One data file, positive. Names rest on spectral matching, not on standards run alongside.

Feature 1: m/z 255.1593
95.0854 (5, C7H11+), 109.1011 (18, C8H13+), 125.0961 (4, C8H13O+), 135.0803 (4, C9H11O+), 137.0960 (7, C9H13O+), 139.0752 (13, C8H11O2+), 149.1324 (13, C11H17+), 151.1481 (13, C11H19+), 167.1429 (10, C11H19O+ (C3H4O3 lost)), 191.1428 (4, C13H19O+ (CH2O2 + H2O lost)), 195.1378 (100, C12H19O2+ (C2H4O2 lost)), 255.1587 (9, precursor)
Which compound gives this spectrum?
The ion is C14H23O4+. RT 4.1 min.

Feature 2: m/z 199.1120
91.0542 (5, C7H7+), 92.0576 (2), 100.0756 (2), 129.0698 (28, C10H9+ (C4H6O lost)), 141.0696 (3, C11H9+ (C3H6O lost)), 143.0858 (8, C11H11+ (C3H4O lost)), 155.0851 (4, C12H11+ (C2H4O lost)), 158.1541 (7), 166.0777 (9, C13H10+•), 171.1165 (12, C13H15+ (CO lost)), 181.1011 (41, C14H13+ (H2O lost)), 199.1115 (100, precursor)
Best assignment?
The ion is C14H15O+. RT 4.2 min.

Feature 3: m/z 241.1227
129.0697 (23, C10H9+), 143.0851 (7, C11H11+ (C5H6O2 lost)), 155.0860 (5, C12H11+ (C4H6O2 lost)), 171.1167 (38, C13H15+ (C3H2O2 lost)), 181.1010 (22, C14H13+ (C2H4O2 lost)), 183.0803 (35, C13H11O+ (C3H6O lost)), 195.1168 (16, C15H15+ (CH2O2 lost)), 199.1115 (100, C14H15O+ (C2H2O lost)), 223.1120 (9, C16H15O+ (H2O lost)), 241.1224 (29, precursor)
Best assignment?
The ion is C16H17O2+. RT 4.2 min.

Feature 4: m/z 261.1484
85.0284 (100, C4H5O2+), 117.0697 (7, C9H9+), 129.0697 (10, C10H9+), 131.0855 (4, C10H11+), 141.0697 (19, C11H9+), 143.0855 (4, C11H11+), 145.1009 (7, C11H13+), 155.0854 (10, C12H11+), 157.1011 (9, C12H13+), 159.0807 (6, C11H11O+), 183.1166 (7, C14H15+ (C2H6O3 lost)), 197.1324 (14, C15H17+ (CH2O2 + H2O lost)), 215.1432 (5, C15H19O+ (CH2O2 lost)), 243.1380 (5, C16H19O2+ (H2O lost))
Identity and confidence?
The ion is C16H21O3+. RT 4.2 min.

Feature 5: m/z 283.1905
85.1014 (5, C6H13+), 97.0646 (10, C6H9O+), 111.0441 (4, C6H7O2+), 153.0909 (29, C9H13O2+), 155.1067 (5, C9H15O2+), 209.1897 (8, C14H25O+ (C2H2O3 lost)), 237.1846 (72, C15H25O2+ (CH2O2 lost)), 265.1794 (100, C16H25O3+ (H2O lost)), 283.1908 (5, precursor)
Identity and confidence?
C16H27O4+; most likely C16H26O4 as [M+H]+. No structure assigned. RT 4.7 min.

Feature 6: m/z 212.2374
83.0856 (37, C6H11+), 85.1012 (2, C6H13+), 97.1011 (26, C7H13+), 111.1167 (6, C8H15+), 212.2370 (100, precursor)
What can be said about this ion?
The ion is C14H30N+. RT 4.7 min.

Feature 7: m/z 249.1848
137.0593 (33, C8H9O2+), 151.0750 (2, C9H11O2+ (C7H14 lost)), 165.0907 (38, C10H13O2+ (C6H12 lost)), 208.1458 (2), 214.8993 (2), 221.1532 (43, C14H21O2+ (C2H4 lost)), 249.1844 (100, precursor)
Annotation?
The ion is C16H25O2+. RT 4.8 min.

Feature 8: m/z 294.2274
87.0440 (81, C4H7O2+), 97.1013 (5, C7H13+), 101.0960 (5, C6H13O+), 115.1116 (100, C7H15O+), 117.0910 (29, C6H13O2+), 173.1534 (76, C10H21O2+), 249.2047 (14, C13H29O4+ (CH3NO lost)), 277.2008 (17, C14H29O5+ (NH3 lost))
Annotation?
C14H32NO5+; most likely C14H28O5 as [M+NH4]+. No structure assigned. RT 4.9 min.
Structure candidates for C14H28O5 [M+NH4]+, most likely first: 2-[2-(2-butoxypropoxy)propoxy]propyl formate, CCCCOC(C)COC(C)COC(C)COC=O 0.09; CCCCOCC(C)OCC(C)OCC(C)OC=O (in silico) 0.07; CCCCOCCCOCCCOCCCOC=O (in silico) 0.03; 2-[2-(2-butan-2-yloxypropoxy)propoxy]propyl formate, CCC(C)OC(C)COC(C)COC(C)COC=O 0.03; not listed 0.78

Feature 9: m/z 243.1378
81.0698 (5, C6H9+), 87.0440 (5, C4H7O2+), 91.0542 (6, C7H7+), 128.0620 (7), 129.0696 (22, C10H9+), 141.0697 (51, C11H9+), 143.0854 (57, C11H11+), 155.0854 (45, C12H11+ (C4H8O2 lost)), 157.1013 (7, C12H13+ (C4H6O2 lost)), 165.0697 (17, C13H9+ (C3H10O2 lost)), 168.0935 (5), 169.1010 (46, C13H13+ (C3H6O2 lost)), 178.0775 (4), 179.0852 (20, C14H11+ (C2H8O2 lost)), 181.1010 (28, C14H13+ (C2H6O2 lost)), 183.0813 (9), 183.1166 (93, C14H15+ (C2H4O2 lost)), 185.0960 (6, C13H13O+ (C3H6O lost)), 192.0932 (6), 197.0953 (11, C14H13O+ (C2H6O lost)), 197.1321 (27, C15H17+ (CH2O2 lost)), 202.2168 (4), 207.1167 (73, C16H15+ (2 H2O lost)), 225.1272 (100, C16H17O+ (H2O lost)), 243.1379 (41, precursor)
Identity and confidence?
The ion is C16H19O2+. RT 5.0 min.
Structure candidates, most likely first: 6-[2-[(E)-3-hydroxybut-1-enyl]phenyl]hex-5-enoic acid, CC(O)C=Cc1ccccc1C=CCCCC(=O)O as [M+H-H2O]+ 0.38; O=C1CCC2(O1)C1CCC2Cc2ccccc2C1 as [M+H]+ 0.04; O=C(O)CCC1(O)C2CCC1Cc1ccccc1C2 as [M+H-H2O]+ 0.03; not listed 0.55

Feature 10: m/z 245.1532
131.0853 (9, C10H11+), 143.0854 (100, C11H11+), 145.1010 (10, C11H13+), 209.1323 (18, C16H17+ (2 H2O lost)), 227.1429 (14, C16H19O+ (H2O lost)), 245.1533 (16, precursor)
Which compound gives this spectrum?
The ion is C16H21O2+. RT 5.0 min.

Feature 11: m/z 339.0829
126.0370 (4, C6H8NS+), 158.0633 (6, C7H12NOS+), 160.0424 (65, C6H10NO2S+), 180.0475 (7, C9H10NOS+), 186.0580 (100, C8H12NO2S+), 190.0317 (72, C10H8NOS+), 339.0827 (69, precursor)
Which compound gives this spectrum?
Formula C15H18N2O3S2, ion [M+H]+. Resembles Pyochelin Methyl Ester (O=C(OC)C1CSC(C2CSC(c3ccccc3O)=N2)N1C) but not peak for peak; possibly an isomer. RT 5.0 min.

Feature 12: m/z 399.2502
83.0855 (28, C6H11+), 98.9842 (16, H4O4P+), 101.0962 (42, C6H13O+), 143.0102 (16, C2H8O5P+), 199.0726 (100, C6H16O5P+), 296.2946 (15), 299.1611 (29, C12H28O6P+), 369.2887 (5)
Best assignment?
Tentative: Tri(butoxyethyl)phosphate (C18H39O7P, [M+H]+), CCCCOCCOP(=O)(OCCOCCCC)OCCOCCCC, or a close isomer. RT 5.3 min.

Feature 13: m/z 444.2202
120.0442 (13, C7H6NO+), 178.0319 (9, C9H8NOS+), 190.0318 (100, C10H8NOS+), 208.0424 (46, C10H10NO2S+), 273.1843 (6, C18H25O2+), 426.2092 (49, C25H32NO3S+ (H2O lost)), 444.2195 (6, precursor)
Annotation?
C25H34NO4S+; most likely C25H33NO4S as [M+H]+. No structure assigned. RT 5.3 min.

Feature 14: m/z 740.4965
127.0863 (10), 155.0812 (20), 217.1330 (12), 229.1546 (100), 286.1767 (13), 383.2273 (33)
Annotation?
Unknown. RT 5.4 min.

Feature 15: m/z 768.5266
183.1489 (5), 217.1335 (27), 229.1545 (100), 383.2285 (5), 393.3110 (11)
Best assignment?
Unknown. RT 5.6 min.

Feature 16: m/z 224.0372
86.9897 (6, C3H3OS+), 105.0004 (4, C3H5O2S+), 113.9635 (22), 120.0442 (98, C7H6NO+), 131.9744 (6), 141.9584 (20), 155.9745 (5), 159.9690 (20), 178.0319 (59, C9H8NOS+ (CH2O2 lost)), 224.0374 (100, precursor)
Best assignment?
C10H9NO3S, [M+H]+: Dihydroaeruginoic acid or an isomer (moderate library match). O=C(O)C1CSC(c2ccccc2O)=N1. RT 5.8 min.

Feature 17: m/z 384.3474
81.0701 (15, C6H9+), 83.0856 (21, C6H11+), 85.1012 (4, C6H13+), 95.0853 (20, C7H11+), 97.0648 (8, C6H9O+), 97.1011 (22, C7H13+), 100.0756 (11, C5H10NO+), 107.0853 (8, C8H11+), 109.1012 (13, C8H13+), 111.1170 (13, C8H15+), 114.0913 (8, C6H12NO+), 121.1011 (11, C9H13+), 123.1169 (6, C9H15+), 128.1070 (9, C7H14NO+), 135.1165 (13, C10H15+), 149.1324 (9, C11H17+), 303.3045 (19, C22H39+ (CH7NO3 lost)), 321.3146 (31, C22H41O+ (CH5NO2 lost)), 338.3415 (100, C22H44NO+ (CH2O2 lost)), 352.3215 (9, C22H42NO2+ (CH4O lost))
What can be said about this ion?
C23H46NO3+; most likely C23H45NO3 as [M+H]+. No structure assigned. RT 5.8 min.
Structure candidates for C23H45NO3 [M+H]+, most likely first: 23-amino-23-oxotricosanoic acid, NC(=O)CCCCCCCCCCCCCCCCCCCCCC(=O)O 0.14; not listed 0.86

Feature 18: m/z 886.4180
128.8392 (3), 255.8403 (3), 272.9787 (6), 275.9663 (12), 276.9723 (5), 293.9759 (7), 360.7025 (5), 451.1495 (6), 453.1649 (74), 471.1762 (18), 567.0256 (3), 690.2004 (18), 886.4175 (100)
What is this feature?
Unknown. RT 6.1 min.

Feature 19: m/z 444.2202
120.0443 (12, C7H6NO+), 178.0318 (8, C9H8NOS+), 190.0318 (100, C10H8NOS+), 208.0424 (47, C10H10NO2S+), 273.1844 (6, C18H25O2+), 426.2093 (51, C25H32NO3S+ (H2O lost)), 444.2187 (7, precursor)
What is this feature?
C25H34NO4S+; most likely C25H33NO4S as [M+H]+. No structure assigned. RT 6.5 min.

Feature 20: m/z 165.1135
83.0604 (73, C4H7N2+ (C4H6N2 lost)), 107.0602 (15, C6H7N2+ (C2H6N2 lost)), 122.0712 (3, C6H8N3+ (C2H5N lost)), 123.0915 (8, C7H11N2+ (CH2N2 lost)), 124.0758 (4), 124.0867 (24, C6H10N3+ (C2H3N lost)), 147.0917 (4), 148.0866 (58, C8H10N3+ (NH3 lost)), 165.1135 (100, precursor)
Which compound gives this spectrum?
The ion is C8H13N4+. RT 7.7 min.

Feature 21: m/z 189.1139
107.0603 (3, C6H7N2+ (C4H6N2 lost)), 121.0759 (1, C7H9N2+ (C3H4N2 lost)), 131.0603 (2, C8H7N2+ (C2H6N2 lost)), 147.0910 (2, C9H11N2+ (CH2N2 lost)), 148.0865 (17, C8H10N3+ (C2H3N lost)), 149.0706 (3), 149.0942 (3), 162.1021 (2, C9H12N3+ (HCN lost)), 172.0866 (29, C10H10N3+ (NH3 lost)), 189.1137 (100, precursor)
Best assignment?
The ion is C10H13N4+. RT 7.7 min.

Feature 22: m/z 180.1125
95.0603 (2, C5H7N2+ (C4H7NO lost)), 97.0760 (12, C5H9N2+ (C4H5NO lost)), 98.0964 (2, C6H12N+ (C3H2N2O lost)), 109.0759 (3, C6H9N2+ (C3H5NO lost)), 111.0914 (3, C6H11N2+ (C3H3NO lost)), 121.0758 (13, C7H9N2+ (C2H5NO lost)), 122.0596 (5, C7H8NO+ (C2H6N2 lost)), 122.0707 (4, C6H8N3+ (C3H6O lost)), 124.0867 (5, C6H10N3+ (C3H4O lost)), 125.0818 (4), 135.0912 (3, C8H11N2+ (CH3NO lost)), 136.0869 (2, C7H10N3+ (C2H4O lost)), 137.0940 (3), 137.1067 (4, C8H13N2+ (HNCO lost)), 138.1022 (44, C7H12N3+ (C2H2O lost)), 139.0859 (9, C7H11N2O+ (C2H3N lost)), 139.0970 (6), 139.1223 (3), 152.1179 (2, C8H14N3+ (CO lost)), 162.1021 (10, C9H12N3+ (H2O lost)), 163.0857 (11, C9H11N2O+ (NH3 lost)), 163.0975 (5), 180.1124 (100, precursor)
Which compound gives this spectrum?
C9H14N3O+; most likely C9H13N3O as [M+H]+. No structure assigned. RT 7.7 min.

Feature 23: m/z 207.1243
81.0425 (5), 83.0604 (16, C4H7N2+), 107.0604 (14, C6H7N2+), 109.0761 (4, C6H9N2+ (C4H6N2O lost)), 115.9640 (23), 123.0916 (3, C7H11N2+ (C3H4N2O lost)), 124.0868 (17, C6H10N3+ (C4H5NO lost)), 125.0708 (7, C6H9N2O+ (C4H6N2 lost)), 133.9744 (10), 136.0865 (6, C7H10N3+ (C3H5NO lost)), 147.0918 (3, C9H11N2+ (CH4N2O lost)), 148.0867 (60, C8H10N3+ (C2H5NO lost)), 148.1113 (6), 149.0709 (27, C8H9N2O+ (C2H6N2 lost)), 149.1071 (4, C9H13N2+ (CH2N2O lost)), 162.1016 (7, C9H12N3+ (CH3NO lost)), 164.0817 (4, C8H10N3O+ (C2H5N lost)), 165.1133 (73, C8H13N4+ (C2H2O lost)), 165.1380 (3), 166.0972 (22, C8H12N3O+ (C2H3N lost)), 167.0815 (5), 179.1285 (6, C9H15N4+ (CO lost)), 189.1136 (5, C10H13N4+ (H2O lost)), 190.0972 (50, C10H12N3O+ (NH3 lost)), 207.1241 (100, precursor)
What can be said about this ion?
The ion is C10H15N4O+. RT 7.7 min.

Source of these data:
Source: Pseudomonas
Acquired on: Q Exactive
Data set: Fractions Pseudomonas
